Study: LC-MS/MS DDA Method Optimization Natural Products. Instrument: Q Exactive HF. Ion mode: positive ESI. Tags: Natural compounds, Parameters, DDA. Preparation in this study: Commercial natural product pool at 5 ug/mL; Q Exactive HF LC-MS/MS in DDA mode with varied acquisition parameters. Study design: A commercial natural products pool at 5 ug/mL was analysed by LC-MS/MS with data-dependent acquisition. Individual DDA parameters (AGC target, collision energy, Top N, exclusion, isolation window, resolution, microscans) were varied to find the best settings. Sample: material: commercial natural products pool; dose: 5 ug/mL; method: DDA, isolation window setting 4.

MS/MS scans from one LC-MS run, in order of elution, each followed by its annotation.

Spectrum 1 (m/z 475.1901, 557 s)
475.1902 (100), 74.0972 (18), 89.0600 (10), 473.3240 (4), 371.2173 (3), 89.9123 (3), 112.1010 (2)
No annotation.

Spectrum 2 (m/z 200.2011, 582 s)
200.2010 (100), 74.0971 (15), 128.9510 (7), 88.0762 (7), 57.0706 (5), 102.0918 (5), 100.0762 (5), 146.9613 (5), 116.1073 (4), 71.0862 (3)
C12H26NO+; most likely C12H25NO as [M+H]+. No structure assigned.
Peak formulas, by exact mass: m/z 57.0706 C4H9+; m/z 71.0862 C5H11+; m/z 74.0971 C4H12N+; m/z 88.0762 C4H10NO+; m/z 100.0762 C5H10NO+; m/z 102.0918 C5H12NO+ (C7H14 lost); m/z 116.1073 C6H14NO+ (C6H12 lost); m/z 200.2010 C12H26NO+ precursor

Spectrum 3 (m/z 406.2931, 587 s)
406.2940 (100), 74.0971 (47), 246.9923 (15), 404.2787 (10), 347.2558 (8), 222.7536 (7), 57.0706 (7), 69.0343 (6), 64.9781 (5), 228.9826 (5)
No confident match or formula.

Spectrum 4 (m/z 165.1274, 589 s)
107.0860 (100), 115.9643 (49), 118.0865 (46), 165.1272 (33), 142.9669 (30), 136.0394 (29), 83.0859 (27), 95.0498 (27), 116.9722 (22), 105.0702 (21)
The ion is C11H17O+.
Structure candidates for C11H16O [M+H]+, most likely first: Jasmone, CCC=CCC1=C(C)CCC1=O (11%); other (89%)
Peak formulas, by exact mass: m/z 83.0859 C6H11+ (C5H6O lost); m/z 95.0498 C6H7O+ (C5H10 lost); m/z 105.0702 C8H9+ (C3H8O lost); m/z 107.0860 C8H11+ (C3H6O lost); m/z 165.1272 C11H17O+ precursor

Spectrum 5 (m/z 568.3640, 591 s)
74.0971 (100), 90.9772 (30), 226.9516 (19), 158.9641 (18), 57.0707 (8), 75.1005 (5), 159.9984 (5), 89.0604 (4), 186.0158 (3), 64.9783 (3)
No confident match or formula.

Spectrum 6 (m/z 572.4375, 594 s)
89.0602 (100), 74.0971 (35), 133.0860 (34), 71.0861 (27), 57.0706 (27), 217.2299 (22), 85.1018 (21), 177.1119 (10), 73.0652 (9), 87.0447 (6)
The ion is C28H62NO10+.
Peak formulas, by exact mass: m/z 57.0706 C4H9+; m/z 71.0861 C5H11+; m/z 73.0652 C4H9O+; m/z 85.1018 C6H13+; m/z 87.0447 C4H7O2+; m/z 89.0602 C4H9O2+; m/z 133.0860 C6H13O3+; m/z 177.1119 C8H17O4+

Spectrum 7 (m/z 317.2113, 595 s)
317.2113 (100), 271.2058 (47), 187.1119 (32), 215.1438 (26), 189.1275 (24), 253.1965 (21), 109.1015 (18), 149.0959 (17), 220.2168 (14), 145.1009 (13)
The ion is C20H29O3+.
Peak formulas, by exact mass: m/z 109.1015 C8H13+; m/z 145.1009 C11H13+; m/z 149.0959 C10H13O+; m/z 187.1119 C13H15O+; m/z 189.1275 C13H17O+; m/z 215.1438 C15H19O+; m/z 271.2058 C19H27O+ (CH2O2 lost); m/z 317.2113 C20H29O3+ precursor

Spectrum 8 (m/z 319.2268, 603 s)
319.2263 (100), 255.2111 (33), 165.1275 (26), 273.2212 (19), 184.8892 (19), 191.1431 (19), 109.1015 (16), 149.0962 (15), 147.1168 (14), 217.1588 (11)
C20H31O3+; most likely C20H30O3 as [M+H]+. No structure assigned.
Peak formulas, by exact mass: m/z 109.1015 C8H13+; m/z 147.1168 C11H15+; m/z 149.0962 C10H13O+; m/z 165.1275 C11H17O+; m/z 191.1431 C13H19O+; m/z 217.1588 C15H21O+; m/z 255.2111 C19H27+ (CH2O2 + H2O lost); m/z 273.2212 C19H29O+ (CH2O2 lost); m/z 319.2263 C20H31O3+ precursor

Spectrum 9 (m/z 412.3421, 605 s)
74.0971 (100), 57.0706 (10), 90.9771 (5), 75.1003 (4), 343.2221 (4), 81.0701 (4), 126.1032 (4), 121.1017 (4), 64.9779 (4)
The ion is C24H46NO4+.
Peak formulas, by exact mass: m/z 57.0706 C4H9+; m/z 74.0971 C4H12N+; m/z 81.0701 C6H9+; m/z 121.1017 C9H13+

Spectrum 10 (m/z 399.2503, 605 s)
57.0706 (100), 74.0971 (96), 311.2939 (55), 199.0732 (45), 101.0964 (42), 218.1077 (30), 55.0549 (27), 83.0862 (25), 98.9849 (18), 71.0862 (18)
Best structure, with high confidence: Tri(butoxyethyl)phosphate, CCCCOCCOP(=O)(OCCOCCCC)OCCOCCCC (C18H39O7P, [M+H]+). Class: Organic phosphoric acids and derivatives.
Structure candidates for C18H39O7P [M+H]+, most likely first: Tri(butoxyethyl)phosphate, CCCCOCCOP(=O)(OCCOCCCC)OCCOCCCC (91%); other (9%)
Peak formulas, by exact mass: m/z 55.0549 C4H7+; m/z 57.0706 C4H9+ (piece *CCCC); m/z 71.0862 C5H11+; m/z 83.0862 C6H11+; m/z 98.9849 H4O4P+; m/z 101.0964 C6H13O+ (piece *CCOCCCC); m/z 199.0732 C6H16O5P+

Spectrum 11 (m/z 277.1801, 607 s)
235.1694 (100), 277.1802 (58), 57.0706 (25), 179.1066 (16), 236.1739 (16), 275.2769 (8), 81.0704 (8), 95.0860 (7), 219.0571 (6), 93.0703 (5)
The ion is C17H25O3+.
Peak formulas, by exact mass: m/z 57.0706 C4H9+; m/z 81.0704 C6H9+; m/z 93.0703 C7H9+; m/z 95.0860 C7H11+; m/z 179.1066 C11H15O2+ (C6H10O lost); m/z 235.1694 C15H23O2+ (C2H2O lost); m/z 277.1802 C17H25O3+ precursor

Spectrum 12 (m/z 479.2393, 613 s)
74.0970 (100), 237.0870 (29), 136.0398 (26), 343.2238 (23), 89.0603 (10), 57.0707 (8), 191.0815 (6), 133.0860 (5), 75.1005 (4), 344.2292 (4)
C24H35N2O8+; most likely C24H34N2O8 as [M+H]+. No structure assigned.
Peak formulas, by exact mass: m/z 57.0707 C4H9+; m/z 74.0970 C4H12N+; m/z 89.0603 C4H9O2+; m/z 133.0860 C6H13O3+; m/z 136.0398 C7H6NO2+; m/z 191.0815 C10H11N2O2+; m/z 237.0870 C11H13N2O4+; m/z 343.2238 C17H31N2O5+

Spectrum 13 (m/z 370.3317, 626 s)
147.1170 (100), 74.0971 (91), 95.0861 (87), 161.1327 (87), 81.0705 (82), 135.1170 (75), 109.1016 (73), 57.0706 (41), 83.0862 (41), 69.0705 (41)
The ion is C22H44NO3+.
Peak formulas, by exact mass: m/z 57.0706 C4H9+; m/z 69.0705 C5H9+; m/z 81.0705 C6H9+; m/z 83.0862 C6H11+; m/z 95.0861 C7H11+; m/z 109.1016 C8H13+; m/z 135.1170 C10H15+; m/z 147.1170 C11H15+; m/z 161.1327 C12H17+

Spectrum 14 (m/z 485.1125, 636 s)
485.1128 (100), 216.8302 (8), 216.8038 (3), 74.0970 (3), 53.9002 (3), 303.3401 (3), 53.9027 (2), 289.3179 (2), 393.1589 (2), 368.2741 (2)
No annotation.

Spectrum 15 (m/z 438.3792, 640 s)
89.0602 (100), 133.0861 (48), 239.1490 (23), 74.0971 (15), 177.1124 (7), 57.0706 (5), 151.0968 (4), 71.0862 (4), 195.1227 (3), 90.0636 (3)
C23H52NO6+; most likely C23H48O6 as [M+NH4]+. No structure assigned. Class: Organooxygen compounds.
Structure candidates for C23H48O6 [M+NH4]+, most likely first: 2-[2-[2-[2-(2-tridecoxyethoxy)ethoxy]ethoxy]ethoxy]ethanol, CCCCCCCCCCCCCOCCOCCOCCOCCOCCO (19%); CCCCCCCCCCCC(C)OCCOCCOCCOCCOCCO (in silico) (13%); other (68%)
Peak formulas, by exact mass: m/z 57.0706 C4H9+; m/z 71.0862 C5H11+; m/z 151.0968 C6H15O4+; m/z 239.1490 C10H23O6+

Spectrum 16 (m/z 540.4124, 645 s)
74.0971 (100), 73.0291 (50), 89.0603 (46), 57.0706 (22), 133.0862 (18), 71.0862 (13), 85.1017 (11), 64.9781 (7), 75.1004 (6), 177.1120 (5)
The ion is C27H58NO9+.
Peak formulas, by exact mass: m/z 57.0706 C4H9+; m/z 71.0862 C5H11+; m/z 73.0291 C3H5O2+; m/z 85.1017 C6H13+; m/z 89.0603 C4H9O2+; m/z 133.0862 C6H13O3+; m/z 177.1120 C8H17O4+

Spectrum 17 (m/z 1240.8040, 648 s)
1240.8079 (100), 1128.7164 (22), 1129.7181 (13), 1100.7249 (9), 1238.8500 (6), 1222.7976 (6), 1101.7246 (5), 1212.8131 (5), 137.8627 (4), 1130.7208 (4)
C62H111KN11O12+; most likely C62H111N11O12 as [M+K]+. No structure assigned.
Peak formulas, by exact mass: m/z 1101.7246 C60H100KN7O9+•; m/z 1128.7164 C55H99KN11O11+; m/z 1129.7181 C59H98KN10O9+; m/z 1212.8131 C61H111KN11O11+ (CO lost); m/z 1222.7976 C62H109KN11O11+ (H2O lost); m/z 1240.8079 C62H111KN11O12+ precursor

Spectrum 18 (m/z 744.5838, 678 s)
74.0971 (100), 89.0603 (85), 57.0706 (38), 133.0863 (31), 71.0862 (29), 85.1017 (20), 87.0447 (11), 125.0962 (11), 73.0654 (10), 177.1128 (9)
The ion is C38H82NO12+. Class: Organooxygen compounds.
Peak formulas, by exact mass: m/z 57.0706 C4H9+; m/z 71.0862 C5H11+; m/z 73.0654 C4H9O+; m/z 85.1017 C6H13+; m/z 87.0447 C4H7O2+; m/z 89.0603 C4H9O2+; m/z 125.0962 C8H13O+; m/z 133.0863 C6H13O3+; m/z 177.1128 C8H17O4+

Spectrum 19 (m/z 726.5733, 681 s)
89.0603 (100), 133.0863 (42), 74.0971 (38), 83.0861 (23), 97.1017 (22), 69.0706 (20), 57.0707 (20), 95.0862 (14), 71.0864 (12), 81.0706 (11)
The ion is C38H80NO11+. Class: Organooxygen compounds.
Peak formulas, by exact mass: m/z 57.0707 C4H9+; m/z 69.0706 C5H9+; m/z 71.0864 C5H11+; m/z 81.0706 C6H9+; m/z 83.0861 C6H11+; m/z 95.0862 C7H11+; m/z 97.1017 C7H13+

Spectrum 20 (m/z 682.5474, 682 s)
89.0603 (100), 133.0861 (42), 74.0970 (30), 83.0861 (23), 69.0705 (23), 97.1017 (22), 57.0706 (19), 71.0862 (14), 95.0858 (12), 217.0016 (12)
The ion is C36H76NO10+. Class: Organooxygen compounds.
Peak formulas, by exact mass: m/z 57.0706 C4H9+; m/z 69.0705 C5H9+; m/z 71.0862 C5H11+; m/z 83.0861 C6H11+; m/z 95.0858 C7H11+; m/z 97.1017 C7H13+

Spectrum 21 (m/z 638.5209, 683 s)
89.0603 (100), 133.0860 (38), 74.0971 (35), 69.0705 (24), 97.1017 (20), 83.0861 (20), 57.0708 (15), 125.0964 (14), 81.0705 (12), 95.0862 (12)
The ion is C34H72NO9+. Class: Organooxygen compounds.
Peak formulas, by exact mass: m/z 57.0708 C4H9+; m/z 69.0705 C5H9+; m/z 81.0705 C6H9+; m/z 83.0861 C6H11+; m/z 95.0862 C7H11+; m/z 97.1017 C7H13+; m/z 125.0964 C8H13O+

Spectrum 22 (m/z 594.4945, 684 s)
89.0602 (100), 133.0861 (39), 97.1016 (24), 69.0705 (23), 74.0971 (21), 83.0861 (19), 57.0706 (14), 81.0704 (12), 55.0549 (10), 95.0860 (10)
The ion is C32H68NO8+. Class: Organooxygen compounds.
Peak formulas, by exact mass: m/z 55.0549 C4H7+; m/z 57.0706 C4H9+; m/z 69.0705 C5H9+; m/z 81.0704 C6H9+; m/z 83.0861 C6H11+; m/z 95.0860 C7H11+; m/z 97.1016 C7H13+

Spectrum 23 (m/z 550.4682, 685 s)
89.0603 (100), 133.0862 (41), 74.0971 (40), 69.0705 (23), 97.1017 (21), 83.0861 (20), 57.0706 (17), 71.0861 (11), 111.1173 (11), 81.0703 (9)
The ion is C30H64NO7+. Class: Organooxygen compounds.
Peak formulas, by exact mass: m/z 57.0706 C4H9+; m/z 69.0705 C5H9+; m/z 71.0861 C5H11+; m/z 81.0703 C6H9+; m/z 83.0861 C6H11+; m/z 97.1017 C7H13+; m/z 111.1173 C8H15+

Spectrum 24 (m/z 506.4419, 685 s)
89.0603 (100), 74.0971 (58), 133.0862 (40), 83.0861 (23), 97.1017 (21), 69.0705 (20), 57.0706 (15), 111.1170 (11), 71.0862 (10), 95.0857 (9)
The ion is C28H60NO6+.
Peak formulas, by exact mass: m/z 57.0706 C4H9+; m/z 69.0705 C5H9+; m/z 71.0862 C5H11+; m/z 83.0861 C6H11+; m/z 95.0857 C7H11+; m/z 97.1017 C7H13+; m/z 111.1170 C8H15+

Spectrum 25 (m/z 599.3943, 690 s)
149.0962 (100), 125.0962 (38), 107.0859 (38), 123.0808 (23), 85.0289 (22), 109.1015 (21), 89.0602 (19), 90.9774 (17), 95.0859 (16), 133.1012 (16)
The ion is C36H55O7+.
Peak formulas, by exact mass: m/z 85.0289 C4H5O2+; m/z 95.0859 C7H11+; m/z 107.0859 C8H11+; m/z 109.1015 C8H13+; m/z 123.0808 C8H11O+; m/z 125.0962 C8H13O+; m/z 133.1012 C10H13+; m/z 149.0962 C10H13O+

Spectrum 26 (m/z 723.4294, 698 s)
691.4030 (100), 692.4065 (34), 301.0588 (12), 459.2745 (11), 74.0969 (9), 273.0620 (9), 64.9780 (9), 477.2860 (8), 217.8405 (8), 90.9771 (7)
C37H64NaO12+; most likely C37H64O12 as [M+Na]+. No structure assigned.
Peak formulas, by exact mass: m/z 477.2860 C27H41O7+; m/z 691.4030 C36H60NaO11+ (CH4O lost)
